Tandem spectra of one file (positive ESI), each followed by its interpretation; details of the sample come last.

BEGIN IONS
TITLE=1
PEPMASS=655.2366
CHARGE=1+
205.048 54 C9H10NaO4+
206.051 6
218.055 12 C10H11NaO4+•
219.061 2
232.071 21 C11H13NaO4+•
233.075 3
245.079 4 C12H14NaO4+
249.073 3 C11H14NaO5+
415.137 15 C20H24NaO8+
416.139 4
429.153 19 C21H26NaO8+
430.157 6
655.237 100 precursor
END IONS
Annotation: C32H40NaO13+; most likely C32H40O13 as [M+Na]+. No structure assigned. Estimated probability 0.98. Elutes at 740 s.
Possible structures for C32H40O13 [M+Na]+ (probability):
COc1cc(C(O)C(CO)Oc2c(OC)cc(C(O)C(CO)Oc3c(OC)cc(C=CCO)cc3OC)cc2OC)ccc1O (in silico): 0.08
COc1cc(C(O)C(CO)Oc2c(OC)cc(C=CCO)cc2OC)ccc1OC(CO)C(O)c1cc(OC)c(O)c(OC)c1 (in silico): 0.03
other: 0.89

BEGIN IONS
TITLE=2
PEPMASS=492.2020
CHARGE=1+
91.055 6 C7H7+
93.070 8 C7H9+
121.065 77 C8H9O+
137.060 84 C8H9O2+
138.091 10 C8H12NO+
175.076 16 C11H11O2+
187.076 9 C12H11O2+
201.055 60 C12H9O3+
296.104 15
337.107 7
338.141 17 C20H20NO4+ loss of C8H10O3
355.118 11 C20H19O6+ loss of C8H11NO
474.192 11 C28H28NO6+ loss of H2O
492.202 100 precursor
END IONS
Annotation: The ion is C28H30NO7+. Estimated probability 0.99. Elutes at 741 s.

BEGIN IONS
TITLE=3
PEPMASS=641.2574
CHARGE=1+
189.053 77 C9H10NaO3+
190.058 12
429.153 8 C21H26NaO8+
444.176 20 C22H29NaO8+•
445.180 6
641.258 100 precursor
END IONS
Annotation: C32H42NaO12+; most likely C32H42O12 as [M+Na]+. No structure assigned. Likely class: Dibenzylbutane lignans. Estimated probability 0.99. Elutes at 741 s.
Possible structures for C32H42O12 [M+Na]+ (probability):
COc1cc(C(O)C(CO)Oc2c(OC)cc(CC(CO)C(CO)Cc3cc(OC)c(O)c(OC)c3)cc2OC)ccc1O (in silico): 0.19
other: 0.81

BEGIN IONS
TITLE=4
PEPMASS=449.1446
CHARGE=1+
91.055 15 C7H7+
137.060 12 C8H9O2+
153.055 13 C8H9O3+
163.039 22 C9H7O3+
165.055 24 C9H9O3+
180.078 17 C10H12O3+•
181.050 54 C9H9O4+
195.066 14 C10H11O4+
207.066 11 C11H11O4+
208.073 42 C11H12O4+•
223.060 100 C11H11O5+
224.064 14
225.076 58 C11H13O5+
226.083 37
END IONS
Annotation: The ion is C22H25O10+. Likely class: Organooxygen compounds. Estimated probability 1.00. Elutes at 741 s.

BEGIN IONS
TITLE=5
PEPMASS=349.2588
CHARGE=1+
67.055 38 C5H7+
69.071 20 C5H9+
79.055 30 C6H7+
81.071 51 C6H9+
85.066 22 C5H9O+
93.071 46 C7H9+
95.086 52 C7H11+
107.086 31 C8H11+
109.102 31 C8H13+
119.086 21 C9H11+
121.102 40 C9H13+
135.117 21 C10H15+
277.217 100
295.227 59 C18H31O3+ loss of 3 H2O
END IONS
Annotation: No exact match. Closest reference: FA 18:1;O2 ([M+H]+ 315.2530), shifted by +34.0055 (+H2O2). So [M+H]+ of C18H36O6. The scaffold is a hypothesis. Elutes at 742 s.

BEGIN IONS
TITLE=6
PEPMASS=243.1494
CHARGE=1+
57.071 28 C4H9+ loss of C11H10N2O
81.034 6 C5H5O+ loss of C10H14N2
81.070 6 C6H9+ loss of C9H10N2O
102.092 7 C5H12NO+ loss of C10H7N
107.050 10 C7H7O+ loss of C8H12N2
132.081 13 C9H10N+ loss of C6H9NO
138.055 6
159.092 100 C10H11N2+ loss of C5H8O
160.095 13
189.103 5 C11H13N2O+ loss of C4H6
207.113 6
225.124 9
226.108 5
243.151 11 precursor
END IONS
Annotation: The ion is C15H19N2O+. Estimated probability 0.99. Elutes at 742 s.

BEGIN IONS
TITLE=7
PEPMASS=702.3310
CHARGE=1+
59.017 3
137.060 13 C8H9O2+
263.801 4
303.070 5 C17H8FN4O+
411.132 3
440.265 5
597.285 6 C35H39N3O6+•
598.304 4 C34H40N5O5+ loss of C4H5FO2
640.330 5
684.324 6 C38H43FN5O6+ loss of H2O
702.333 100 precursor
END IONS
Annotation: Level 4: C38H44FN5O7 | [M+H]+. Elutes at 743 s.

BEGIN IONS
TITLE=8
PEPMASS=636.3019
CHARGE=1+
107.049 8 C7H7O+
137.060 7 C8H9O2+
167.071 100 C9H11O3+
168.074 10
181.086 8 C10H13O3+
193.086 11
205.048 19
249.112 14 C14H17O4+
361.165 18
371.149 7
385.165 11
389.160 42
390.162 8
421.187 14 C22H29O8+
END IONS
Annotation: C32H46NO12+; most likely C32H42O12 as [M+NH4]+. No structure assigned. Estimated probability 0.98. Elutes at 743 s.
Possible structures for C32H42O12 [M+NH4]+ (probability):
COc1cc(C(O)C(CO)Oc2c(OC)cc(CC(CO)C(CO)Cc3cc(OC)c(O)c(OC)c3)cc2OC)ccc1O (in silico): 0.10
other: 0.90

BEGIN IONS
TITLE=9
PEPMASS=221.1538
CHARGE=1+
81.071 79 C6H9+ loss of C8H12O2
91.055 23 C7H7+ loss of C7H14O2
93.071 36 C7H9+ loss of C7H12O2
95.086 27 C7H11+ loss of C7H10O2
105.070 30 C8H9+ loss of C6H12O2
107.086 49 C8H11+ loss of C6H10O2
119.086 56 C9H11+ loss of C5H10O2
133.102 29 C10H13+ loss of C4H8O2
135.117 100 C10H15+ loss of C4H6O2
138.055 33
161.133 35 C12H17+ loss of C2H4O2
194.118 34
203.180 31
221.154 26 precursor
END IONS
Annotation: The ion is C14H21O2+. Estimated probability 1.00. Elutes at 744 s.

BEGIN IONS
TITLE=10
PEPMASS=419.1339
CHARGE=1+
68.998 7 C3HO2+
91.055 12 C7H7+
135.044 10 C8H7O2+
151.039 43 C8H7O3+
153.055 7 C8H9O3+
163.039 21 C9H7O3+
167.071 7 C9H11O3+
178.063 16 C10H10O3+•
180.042 7
181.050 9 C9H9O4+
195.066 20 C10H11O4+
196.073 10
223.060 100 C11H11O5+ loss of C10H12O4
224.064 13
END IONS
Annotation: The ion is C21H23O9+. Estimated probability 1.00. Elutes at 744 s.

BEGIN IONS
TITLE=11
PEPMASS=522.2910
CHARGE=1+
81.071 67 C6H9+
84.081 26
93.071 23 C7H9+
95.086 20 C7H11+
105.070 29 C8H9+
107.086 33 C8H11+
109.102 27 C8H13+
119.086 60 C9H11+
127.112 23 C8H15O+
133.102 31 C10H13+
135.117 77 C10H15+
147.117 20 C11H15+
203.180 56 C15H23+
221.190 100 C15H25O+
END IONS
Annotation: The ion is C24H44NO11+. Estimated probability 0.95. Elutes at 745 s.

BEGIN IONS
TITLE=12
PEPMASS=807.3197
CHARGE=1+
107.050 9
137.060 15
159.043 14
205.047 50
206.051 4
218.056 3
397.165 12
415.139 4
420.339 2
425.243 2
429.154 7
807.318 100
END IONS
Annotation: No annotation. Elutes at 746 s.

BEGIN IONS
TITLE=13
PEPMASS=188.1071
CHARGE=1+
81.034 22 C5H5O+ loss of C7H9N
105.070 100 C8H9+ loss of C4H5NO
106.074 9
119.086 19 C9H11+ loss of C3H3NO
128.071 10
129.070 10 C10H9+ loss of C2H5NO
133.102 11 C10H13+ loss of C2HNO
147.117 32
160.112 19 C11H14N+ loss of CO
161.133 9
170.081 10
171.117 17
174.104 11
188.107 28 precursor
END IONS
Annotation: The ion is C12H14NO+. Estimated probability 0.98. Elutes at 746 s.

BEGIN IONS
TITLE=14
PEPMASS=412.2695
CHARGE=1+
56.050 6 C3H6N+
67.055 4 C5H7+
74.061 17 C3H8NO+
81.071 4 C6H9+
102.055 12 C4H8NO2+
107.086 3 C8H11+
120.066 21 C4H10NO3+
133.102 3 C10H13+
137.060 3 C8H9O2+
341.233 3 C19H33O5+ loss of C3H5NO
376.250 8 C22H34NO4+ loss of 2 H2O
394.217 3
394.261 8 C22H36NO5+ loss of H2O
412.270 100 precursor
END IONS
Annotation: The ion is C22H38NO6+. Estimated probability 0.98. Elutes at 747 s.

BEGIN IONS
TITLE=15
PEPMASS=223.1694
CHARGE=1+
67.055 25 C5H7+ loss of C9H16O2
79.055 35 C6H7+ loss of C8H16O2
81.071 30 C6H9+ loss of C8H14O2
91.055 19 C7H7+ loss of C7H16O2
93.071 100 C7H9+ loss of C7H14O2
95.086 29 C7H11+ loss of C7H12O2
107.086 22 C8H11+ loss of C6H12O2
109.102 19 C8H13+ loss of C6H10O2
121.065 33 C8H9O+ loss of C6H14O
121.102 28 C9H13+ loss of C5H10O2
163.148 17 C12H19+ loss of C2H4O2
165.055 56
206.118 16
223.169 23 precursor
END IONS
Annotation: The ion is C14H23O2+. Estimated probability 1.00. Elutes at 748 s.

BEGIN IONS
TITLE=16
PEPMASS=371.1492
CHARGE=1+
107.050 12 C7H7O+
129.071 13 C10H9+
151.075 10 C9H11O2+
157.065 17 C11H9O+
161.060 8 C10H9O2+
167.071 34 C9H11O3+
181.050 47 C9H9O4+ loss of C12H14O2
189.092 22 C12H13O2+ loss of C9H10O4
217.086 9 C13H13O3+ loss of C8H10O3
221.082 10 C12H13O4+ loss of C9H10O2
261.091 8 C18H13O2+ loss of C3H10O4
321.113 12 C20H17O4+ loss of CH6O2
353.139 31 C21H21O5+ loss of H2O
371.152 100 precursor
END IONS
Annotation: The ion is C21H23O6+. Estimated probability 1.00. Elutes at 748 s.

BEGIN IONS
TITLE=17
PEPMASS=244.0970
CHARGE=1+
96.081 16 C6H10N+ loss of C8H4O3
107.050 100 C7H7O+ loss of C7H7NO2
108.053 7
120.045 5 C7H6NO+ loss of C7H8O2
121.065 9 C8H9O+ loss of C6H5NO2
137.060 4 C8H9O2+ loss of C6H5NO
138.055 79 C7H8NO2+ loss of C7H6O
139.059 8
139.087 5
151.076 6 C9H11O2+ loss of C5H3NO
244.097 11 precursor
END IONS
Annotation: C14H14NO3+; most likely C14H13NO3 as [M+H]+. No structure assigned. Estimated probability 0.98. Elutes at 748 s.
Possible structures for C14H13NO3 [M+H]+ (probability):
(4-hydroxyphenyl)methyl 4-aminobenzoate, Nc1ccc(C(=O)OCc2ccc(O)cc2)cc1: 0.05
4-[(2-hydroxyphenyl)methylamino]benzoic acid, O=C(O)c1ccc(NCc2ccccc2O)cc1: 0.04
4-[(4-hydroxyphenyl)methylamino]benzoic acid, O=C(O)c1ccc(NCc2ccc(O)cc2)cc1: 0.04
other: 0.87

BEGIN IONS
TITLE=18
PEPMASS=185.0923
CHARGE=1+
85.029 24 C4H5O2+ loss of C4H8N2O
98.061 24 C5H8NO+ loss of C3H5NO2
107.061 45 C6H7N2+ loss of C2H6O3
121.076 52 C7H9N2+ loss of CH2O2 + H2O
122.061 58 C7H8NO+ loss of CH5NO2
126.055 94 C6H8NO2+ loss of C2H5NO
137.071 21 C7H9N2O+ loss of CH4O2
138.055 35 C7H8NO2+ loss of CH5NO
144.066 100 C6H10NO3+ loss of C2H3N
149.071 92 C8H9N2O+ loss of 2 H2O
150.055 30 C8H8NO2+ loss of H2O + NH3
167.082 68 C8H11N2O2+ loss of H2O
168.066 35 C8H10NO3+ loss of NH3
185.093 56 precursor
END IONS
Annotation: The ion is C8H13N2O3+. Estimated probability 0.99. Elutes at 749 s.

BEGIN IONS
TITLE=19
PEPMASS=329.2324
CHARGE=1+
67.055 18 C5H7+
69.071 20 C5H9+
79.055 22 C6H7+
81.071 29 C6H9+
93.071 24 C7H9+
95.086 26 C7H11+
98.985 25
107.086 36 C8H11+
121.102 20 C9H13+
125.097 100 C8H13O+
275.201 47 C18H27O2+ loss of 3 H2O
293.212 69 C18H29O3+ loss of 2 H2O
294.214 16
311.222 50 C18H31O4+ loss of H2O
END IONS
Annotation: The ion is C18H33O5+. Estimated probability 0.99. Elutes at 751 s.

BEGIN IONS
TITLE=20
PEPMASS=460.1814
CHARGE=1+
69.034 16 C4H5O+
81.034 17 C5H5O+
85.029 58 C4H5O2+
87.008 19 C3H3O3+
97.029 23 C5H5O2+
105.019 24 C3H5O4+
109.029 23 C6H5O2+
127.039 42 C6H7O3+
145.050 18 C6H9O4+
154.063 17 C8H10O3+•
159.029 14 C6H7O5+
163.076 18 C10H11O2+
195.102 100 C11H15O3+
196.105 15
END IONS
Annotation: C20H30NO11+; most likely C20H26O11 as [M+NH4]+. No structure assigned. Estimated probability 1.00. Elutes at 751 s.
Possible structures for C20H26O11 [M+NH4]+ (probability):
C=CCc1cc(OC)c(OC2OC(COC(=O)CC(=O)O)C(O)C(O)C2O)c(OC)c1 (in silico): 0.11
other: 0.89

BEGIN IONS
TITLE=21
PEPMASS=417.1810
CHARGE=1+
107.050 100 C7H7O+
108.053 7
144.081 4 C10H10N+
146.060 24 C9H8NO+
167.070 6 C9H11O3+
188.071 73 C11H10NO2+
189.075 9
294.113 42 C18H16NO3+ loss of C7H9NO
295.116 10
311.140 39 C18H19N2O3+ loss of C7H6O
312.143 10
END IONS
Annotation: C25H25N2O4+; most likely C25H24N2O4 as [M+H]+. No structure assigned. Estimated probability 0.96. Elutes at 751 s.

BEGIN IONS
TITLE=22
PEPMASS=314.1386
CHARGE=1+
91.055 10 C7H7+
93.071 8 C7H9+
117.034 8 C8H5O+ loss of C10H15NO3
119.050 16 C8H7O+ loss of C10H13NO3
121.065 54 C8H9O+ loss of C10H11NO3
122.068 6
145.029 44 C9H5O2+ loss of C9H15NO2
146.032 5
147.044 100 C9H7O2+ loss of C9H13NO2
148.048 12
151.076 7 C9H11O2+ loss of C9H9NO2
177.055 82 C10H9O3+ loss of C8H11NO
178.058 11
314.139 50 precursor
END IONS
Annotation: The ion is C18H20NO4+. Estimated probability 1.00. Elutes at 751 s.

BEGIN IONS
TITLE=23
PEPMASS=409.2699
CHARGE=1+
81.034 12 C5H5O+
85.029 43 C4H5O2+
87.008 13 C3H3O3+
97.029 14 C5H5O2+
105.019 26 C3H5O4+
109.029 18 C6H5O2+
127.039 37 C6H7O3+
145.050 15 C6H9O4+
231.051 14
290.212 98 C18H28NO2+ loss of C4H9NO3
291.216 19
308.223 20 C18H30NO3+ loss of C4H7NO2
347.269 15
409.271 100 precursor
END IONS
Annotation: C22H37N2O5+; most likely C22H36N2O5 as [M+H]+. No structure assigned. Estimated probability 0.91. Elutes at 752 s.

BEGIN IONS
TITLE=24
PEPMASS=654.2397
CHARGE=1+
85.029 7 C4H5O2+
103.040 10 C4H7O3+
107.050 100 C7H7O+
108.053 7
127.039 11 C6H7O3+
145.050 5 C6H9O4+
163.060 7 C6H11O5+
307.103 10 C12H19O9+
413.145 6
END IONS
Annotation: C30H40NO15+; most likely C30H36O15 as [M+NH4]+. No structure assigned. Estimated probability 0.96. Elutes at 752 s.

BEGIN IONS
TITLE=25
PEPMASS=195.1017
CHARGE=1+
79.055 7 C6H7+ loss of C5H8O3
81.071 8
89.060 8
93.070 8
103.055 18 C8H7+ loss of C3H8O3
105.070 8 C8H9+ loss of C3H6O3
107.050 30 C7H7O+ loss of C4H8O2
135.081 19 C9H11O+ loss of C2H4O2
135.117 9
139.039 13 C7H7O3+ loss of C4H8
154.063 100 C8H10O3+•
155.066 15
163.076 39 C10H11O2+ loss of CH4O
195.100 10
END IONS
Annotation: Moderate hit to 4-Allyl-2,6-dimethoxyphenol, C=CCc1cc(OC)c(O)c(OC)c1; C11H14O3 as [M+H]+. The formula is firmer than the structure. Class: Benzenoids / Phenols. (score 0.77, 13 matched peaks) Possibly an in-source product of scan 20. Elutes at 752 s.

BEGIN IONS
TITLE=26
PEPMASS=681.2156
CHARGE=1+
107.050 62 C7H7O+
137.060 3 C8H9O2+
205.049 3 C9H10NaO4+
413.078 3
413.122 50 C20H22NaO8+
414.124 14
681.215 100 precursor
END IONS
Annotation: C33H38NaO14+; most likely C33H38O14 as [M+Na]+. No structure assigned. Estimated probability 0.96. Elutes at 753 s.

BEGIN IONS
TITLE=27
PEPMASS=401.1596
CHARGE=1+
129.070 4 C10H9+
131.086 9 C10H11+
144.057 7 C10H8O+•
159.081 18 C11H11O+
161.060 6 C10H9O2+
167.071 18 C9H11O3+
177.055 5 C10H9O3+
181.050 44 C9H9O4+
181.085 8
182.054 4
187.076 21 C12H11O2+
219.102 20 C13H15O3+ loss of C9H10O4
221.081 11 C12H13O4+ loss of C10H12O3
401.160 100 precursor
END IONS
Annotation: C22H25O7+; most likely C22H24O7 as [M+H]+. No structure assigned. Estimated probability 0.81. Elutes at 754 s.

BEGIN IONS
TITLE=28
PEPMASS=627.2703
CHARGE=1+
93.070 4 C7H9+
117.034 5 C8H5O+
121.065 46 C8H9O+
145.029 37 C9H5O2+
177.055 100 C10H9O3+
178.058 10
314.139 85 C18H20NO4+
315.142 17
END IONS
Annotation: The ion is C36H39N2O8+. Estimated probability 1.00. Elutes at 755 s.

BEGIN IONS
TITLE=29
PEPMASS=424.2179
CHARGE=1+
71.086 6 C5H11+
85.029 8 C4H5O2+
97.029 6 C5H5O2+
99.081 6 C6H11O+
141.128 100 C9H17O+
142.131 9
159.138 14 C9H19O2+
406.117 6
END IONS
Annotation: C18H34NO10+; most likely C18H30O10 as [M+NH4]+. No structure assigned. Estimated probability 0.93. Elutes at 755 s.

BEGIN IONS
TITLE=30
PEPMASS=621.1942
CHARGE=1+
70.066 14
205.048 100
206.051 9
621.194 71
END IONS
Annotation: Not annotated. Elutes at 756 s.

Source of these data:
Species: Cyrtopodium glutiniferum
Acquired on: Q Exactive Plus
Preparation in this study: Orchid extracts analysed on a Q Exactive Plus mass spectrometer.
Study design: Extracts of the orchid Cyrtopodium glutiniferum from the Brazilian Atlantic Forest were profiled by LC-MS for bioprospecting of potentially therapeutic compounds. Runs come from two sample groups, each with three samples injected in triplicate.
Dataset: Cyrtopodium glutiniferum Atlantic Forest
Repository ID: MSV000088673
